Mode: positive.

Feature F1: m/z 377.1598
377.157:19[precursor] 345.169:7 345.134:100[C19H21O6+ loss of CH4O] 313.108:13[C18H17O5+ loss of C2H8O2] 299.128:16[C18H19O4+ loss of C2H6O3] 285.112:20[C17H17O4+ loss of C3H8O3] 271.097:7[C16H15O4+] 267.102:17[C17H15O3+] 257.117:9[C16H17O3+] 253.086:7 243.102:12[C15H15O3+] 239.107:17[C16H15O2+] 227.107:10[C15H15O2+] 225.091:17[C15H13O2+] 215.107:6[C14H15O2+] 211.112:8[C15H15O+] 197.096:11[C14H13O+] 137.060:7[C8H9O2+]
Result: Likely formula C20H24O7 ([M+H]+, ion C20H25O7+). RT 555 s.

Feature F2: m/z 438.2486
421.229:55 403.212:74[C23H31O6+ loss of H2O + NH3] 389.197:100[C22H29O6+ loss of CH7NO] 389.157:61 371.185:87[C22H27O5+ loss of CH9NO2] 361.164:50[C20H25O6+ loss of C3H11NO] 343.191:63[C21H27O4+ loss of C2H9NO3] 329.175:56[C20H25O4+] 311.164:58[C20H23O3+] 241.124:49 133.101:49[C10H13+] 121.101:61[C9H13+] 119.086:63[C9H11+] 109.101:52[C8H13+] 109.065:49[C7H9O+] 107.086:68[C8H11+] 95.086:54[C7H11+] 95.049:49[C6H7O+]
Result: Likely formula C23H32O7 ([M+NH4]+, ion C23H36NO7+). RT 560 s.

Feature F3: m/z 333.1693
333.168:100[precursor] 315.196:22 315.159:18[C19H23O4+ loss of H2O] 301.144:21[C18H21O4+ loss of CH4O] 273.149:20[C17H21O3+ loss of C2H4O2] 259.133:15[C16H19O3+ loss of C3H6O2] 255.138:23[C17H19O2+ loss of C2H6O3] 241.122:27[C16H17O2+ loss of C3H8O3] 213.127:25[C15H17O+] 199.112:15[C14H15O+] 185.132:13[C14H17+] 171.117:16[C13H15+] 145.101:13[C11H13+] 135.081:13[C9H11O+] 119.086:18[C9H11+] 107.086:19[C8H11+] 105.070:13[C8H9+] 95.049:28[C6H7O+]
Result: The ion is C19H25O5+. RT 550 s.

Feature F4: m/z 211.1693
211.169:15[precursor] 193.159:22[C13H21O+ loss of H2O] 175.148:58[C13H19+ loss of 2 H2O] 151.148:11[C11H19+ loss of C2H4O2] 147.117:15[C11H15+ loss of C2H8O2] 133.101:34[C10H13+ loss of C3H10O2] 119.086:35 109.101:57[C8H13+] 107.086:14[C8H11+] 105.070:18[C8H9+] 97.101:22[C7H13+] 97.065:13[C6H9O+] 95.086:100[C7H11+] 93.070:22[C7H9+] 91.054:19[C7H7+] 83.086:31[C6H11+] 81.070:49[C6H9+] 79.054:11[C6H7+]
Result: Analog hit: 3-hydroxylauric acid | CCCCCCCCCC(O)CC(=O)O | [M+H-H2O]+ | delta +12.0000 | +C. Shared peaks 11, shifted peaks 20. Ion formula C13H23O2+. Treat the relationship as a lead only. RT 552 s.

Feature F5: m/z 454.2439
419.202:28 405.192:50[C22H29O7+ loss of CH7NO] 387.178:43 359.186:40[C21H27O5+ loss of C2H9NO3] 345.170:32[C20H25O5+] 327.159:37[C20H23O4+] 285.148:26 267.138:29 239.149:91[C10H23O6+] 153.128:49[C10H17O+] 135.117:46[C10H15+] 133.086:67[C6H13O3+] 119.086:27[C9H11+] 109.101:30[C8H13+] 107.086:34[C8H11+] 95.086:39[C7H11+] 93.070:31[C7H9+] 89.060:100[C4H9O2+]
Result: Likely formula C23H32O8 ([M+NH4]+, ion C23H36NO8+). RT 558 s.

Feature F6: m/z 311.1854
279.159:25[C16H23O4+ loss of CH4O] 251.164:84[C15H23O3+ loss of C2H4O2] 251.126:19 237.112:94[C13H17O4+ loss of C4H10O] 233.154:21[C15H21O2+ loss of C2H6O3] 219.138:47[C14H19O2+ loss of C3H8O3] 219.102:29 209.117:100[C12H17O3+] 207.138:30[C13H19O2+] 201.128:19[C14H17O+] 191.107:25[C12H15O2+] 179.143:19[C12H19O+] 177.091:24[C11H13O2+] 149.096:22[C10H13O+] 145.101:24[C11H13+] 121.101:20[C9H13+] 107.086:26[C8H11+] 81.070:22[C6H9+]
Result: The ion is C17H27O5+. RT 553 s.

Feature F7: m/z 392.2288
375.176:6 361.188:4 357.207:4 343.152:5 315.159:5 297.149:4 233.117:4 215.128:100[C11H19O4+] 183.102:11[C10H15O3+] 161.081:39[C7H13O4+] 150.027:6 149.024:12[C8H5O3+] 143.070:57[C7H11O3+] 129.055:19[C6H9O3+] 115.075:26[C6H11O2+] 111.044:56[C6H7O2+] 97.065:6[C6H9O+] 83.049:11[C5H7O+]
Result: Likely formula C18H30O8 ([M+NH4]+, ion C18H34NO8+). RT 561 s.

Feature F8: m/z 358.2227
323.186:38[C18H27O5+ loss of H2O + NH3] 309.170:100[C17H25O5+ loss of CH7NO] 309.133:35 291.159:86[C17H23O4+ loss of CH9NO2] 277.144:28[C16H21O4+ loss of C2H11NO2] 263.164:45[C16H23O3+ loss of C2H9NO3] 259.133:35[C16H19O3+ loss of C2H13NO3] 249.149:45[C15H21O3+] 249.113:29 231.138:52[C15H19O2+] 225.112:91[C12H17O4+] 221.117:29 217.122:25 207.102:76 189.091:24[C12H13O2+] 179.107:34[C11H15O2+] 165.091:78[C10H13O2+] 107.086:23[C8H11+]
Result: Likely formula C18H28O6 ([M+NH4]+, ion C18H32NO6+). RT 556 s.

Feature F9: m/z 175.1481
175.148:100[precursor] 157.102:2 147.117:19[C11H15+ loss of C2H4] 147.081:2 147.026:4 133.101:37[C10H13+ loss of C3H6] 131.086:3[C10H11+ loss of C3H8] 121.101:2[C9H13+ loss of C4H6] 119.086:35[C9H11+ loss of C4H8] 109.101:2[C8H13+ loss of C5H6] 107.086:8[C8H11+ loss of C5H8] 105.070:18[C8H9+ loss of C5H10] 98.985:3 95.086:12[C7H11+ loss of C6H8] 93.070:15[C7H9+ loss of C6H10] 91.054:15[C7H7+ loss of C6H12] 81.070:12[C6H9+ loss of C7H10] 79.054:5[C6H7+ loss of C7H12]
Result: The ion is C13H19+. RT 553 s.
Ranked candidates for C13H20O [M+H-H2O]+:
2,5,5-trimethyl-1,3,6,7-tetrahydronaphthalen-2-ol, CC1(O)CC=C2C(=CCCC2(C)C)C1: 0.12
CC1=CC2=CC(O)CC(C)(C)C2CC1 (in silico): 0.03
not listed: 0.85

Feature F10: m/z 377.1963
377.196:92[precursor] 359.186:62[C21H27O5+ loss of H2O] 345.170:63[C20H25O5+ loss of CH4O] 327.159:58[C20H23O4+ loss of CH6O2] 299.164:100[C19H23O3+ loss of C2H6O3] 285.149:63[C18H21O3+ loss of C3H8O3] 281.154:43[C19H21O2+ loss of C2H8O4] 267.138:44[C18H19O2+] 257.154:46[C17H21O2+] 239.144:44[C17H19O+] 225.128:52[C16H17O+] 159.117:43[C12H15+] 145.101:50[C11H13+] 135.081:51[C9H11O+] 119.086:49[C9H11+] 109.101:49[C8H13+] 107.086:58[C8H11+] 93.070:47[C7H9+]
Result: The ion is C21H29O6+. Class: Prenol lipids. RT 551 s.

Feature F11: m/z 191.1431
191.143:100[precursor] 173.133:6[C13H17+ loss of H2O] 149.133:1[C11H17+ loss of C2H2O] 149.096:1[C10H13O+ loss of C3H6] 147.117:1[C11H15+ loss of C2H4O] 145.101:2[C11H13+ loss of C2H6O] 135.080:6[C9H11O+ loss of C4H8] 133.101:12[C10H13+ loss of C3H6O] 131.086:6[C10H11+ loss of C3H8O] 121.101:5[C9H13+ loss of C4H6O] 121.065:2[C8H9O+ loss of C5H10] 119.086:1[C9H11+ loss of C4H8O] 109.065:1[C7H9O+ loss of C6H10] 107.086:4[C8H11+ loss of C5H8O] 105.070:1[C8H9+ loss of C5H10O] 97.065:21[C6H9O+ loss of C7H10] 95.086:7[C7H11+ loss of C6H8O] 93.070:1
Result: The ion is C13H19O+. RT 558 s.

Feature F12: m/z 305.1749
305.175:100[precursor] 287.164:35[C18H23O3+ loss of H2O] 273.149:22 259.169:19[C17H23O2+ loss of CH2O2] 245.154:36[C16H21O2+ loss of C2H4O2] 245.117:18[C15H17O3+ loss of C3H8O] 231.102:19[C14H15O3+ loss of C4H10O] 227.143:24[C16H19O+ loss of C2H6O3] 213.127:22[C15H17O+ loss of C3H8O3] 199.112:18[C14H15O+] 185.133:18[C14H17+] 171.117:21[C13H15+] 159.117:16[C12H15+] 157.101:19[C12H13+] 121.101:25[C9H13+] 109.065:19[C7H9O+] 107.086:22[C8H11+] 95.086:17[C7H11+]
Result: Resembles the [M+H]+ spectrum of parthenolide (C=C1C(=O)OC2C1CCC(C)=CCCC1(C)OC21, m/z 249.1485); the precursor differs by +C3H4O. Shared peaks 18, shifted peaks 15. Ion C18H25O4+, neutral C18H24O4. The link is tentative. RT 560 s.

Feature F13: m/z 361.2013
361.201:100[precursor] 343.191:31[C21H27O4+ loss of H2O] 329.175:56[C20H25O4+ loss of CH4O] 329.138:29 311.164:32[C20H23O3+ loss of CH6O2] 301.180:39[C19H25O3+ loss of C2H4O2] 301.144:29[C18H21O4+ loss of C3H8O] 287.165:32[C18H23O3+ loss of C3H6O2] 283.170:40[C19H23O2+ loss of C2H6O3] 269.154:37[C18H21O2+ loss of C3H8O3] 255.138:33[C17H19O2+] 241.123:30[C16H17O2+] 227.143:29[C16H19O+] 213.127:33[C15H17O+] 191.070:92[C11H11O3+] 157.101:28[C12H13+] 119.085:33[C9H11+] 107.086:34[C8H11+]
Result: The ion is C21H29O5+. RT 560 s.

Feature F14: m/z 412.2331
377.196:27[C21H29O6+ loss of H2O + NH3] 363.181:46[C20H27O6+ loss of CH7NO] 363.143:23 345.170:32[C20H25O5+ loss of CH9NO2] 331.154:24[C19H23O5+ loss of C2H11NO2] 317.175:27[C19H25O4+ loss of C2H9NO3] 303.159:23[C18H23O4+] 285.148:20[C18H21O3+] 283.154:38[C15H23O5+] 271.133:20 197.117:21[C11H17O3+] 179.107:51[C11H15O2+] 161.096:39[C11H13O+] 151.112:27[C10H15O+] 133.101:30[C10H13+] 119.086:48[C9H11+] 107.086:22[C8H11+] 95.049:100[C6H7O+]
Result: Likely formula C21H30O7 ([M+NH4]+, ion C21H34NO7+). RT 551 s.

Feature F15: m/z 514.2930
514.294:12[precursor] 496.282:8[C26H43NO6P+ loss of H2O] 184.073:100[C5H15NO4P+] 125.000:10[C2H6O4P+] 104.107:95[C5H14NO+] 91.054:1 86.097:24[C5H12N+]
Result: lysophosphatidylcholine; LPC 18:5; C26H44NO7P; [M+H]+. The chain is known only by its carbons and double bonds. RT 551 s.

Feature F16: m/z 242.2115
242.212:100[precursor] 225.185:10[C14H25O2+ loss of NH3] 210.185:30[C13H24NO+ loss of CH4O] 193.159:4[C13H21O+ loss of CH7NO] 192.175:4[C13H22N+ loss of CH6O2] 175.148:13[C13H19+ loss of CH9NO2] 147.117:5[C11H15+ loss of C3H13NO2] 133.101:9[C10H13+] 119.086:7[C9H11+] 109.101:15[C8H13+] 107.086:5[C8H11+] 105.070:4[C8H9+] 97.101:4[C7H13+] 95.086:24[C7H11+] 93.070:8[C7H9+] 91.054:4[C7H7+] 83.086:9[C6H11+] 81.070:14[C6H9+]
Result: The ion is C14H28NO2+. RT 552 s.

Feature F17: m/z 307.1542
307.154:41[precursor] 275.128:100[C16H19O4+ loss of CH4O] 257.117:24[C16H17O3+ loss of CH6O2] 233.081:45[C13H13O4+ loss of C4H10O] 229.123:21[C15H17O2+ loss of C2H6O3] 215.107:69[C14H15O2+ loss of C3H8O3] 187.112:31[C13H15O+] 181.086:40[C10H13O3+] 179.070:60[C10H11O3+] 173.096:20[C12H13O+] 153.091:25[C9H13O2+] 137.096:27[C9H13O+] 135.081:21[C9H11O+] 125.096:15[C8H13O+] 109.101:17[C8H13+] 107.086:20[C8H11+] 105.070:16[C8H9+] 95.049:26[C6H7O+]
Result: Likely formula C17H22O5 ([M+H]+, ion C17H23O5+). RT 555 s.

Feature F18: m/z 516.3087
516.309:14[precursor] 498.299:7[C26H45NO6P+ loss of H2O] 258.110:1 184.073:100[C5H15NO4P+] 125.000:8[C2H6O4P+] 119.086:1 107.086:1 105.070:1 104.107:89[C5H14NO+] 95.086:1 93.070:1 91.054:1 86.097:22[C5H12N+]
Result: lysophosphatidylcholine; LPC 18:4; C26H46NO7P; [M+H]+. RT 559 s.

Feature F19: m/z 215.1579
215.158:63[precursor] 197.133:10 197.096:17 187.112:31 173.096:15 172.089:10 169.101:19 159.117:21 159.081:18 155.086:9 145.101:10 142.069:10[C7H12NS+ loss of C4H11N] 123.080:11 116.053:100[C5H10NS+ loss of C6H13N] 95.086:20[C7H11+] 88.022:24[C3H6NS+] 83.086:35[C6H11+] 81.070:11[C6H9+]
Result: Likely formula C11H22N2S ([M+H]+, ion C11H23N2S+). RT 552 s.

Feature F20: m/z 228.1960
228.195:8[precursor] 193.158:22[C13H21O+ loss of H2O + NH3] 175.148:57[C13H19+ loss of 2 H2O + NH3] 151.148:9[C11H19+ loss of C2H7NO2] 147.117:12[C11H15+ loss of C2H11NO2] 137.096:7 133.101:22[C10H13+ loss of C3H13NO2] 119.085:20[C9H11+] 111.080:10[C7H11O+] 109.101:63[C8H13+] 107.085:8[C8H11+] 105.070:8[C8H9+] 97.101:26[C7H13+] 97.065:9[C6H9O+] 95.085:100[C7H11+] 93.070:14[C7H9+] 83.085:27[C6H11+] 81.070:38[C6H9+]
Result: The ion is C13H26NO2+. Class: Fatty Acyls. RT 551 s.

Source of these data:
Source given for the study: Ocean Environmental Samples
MS platform: Q Exactive
Method: Q Exactive
Study: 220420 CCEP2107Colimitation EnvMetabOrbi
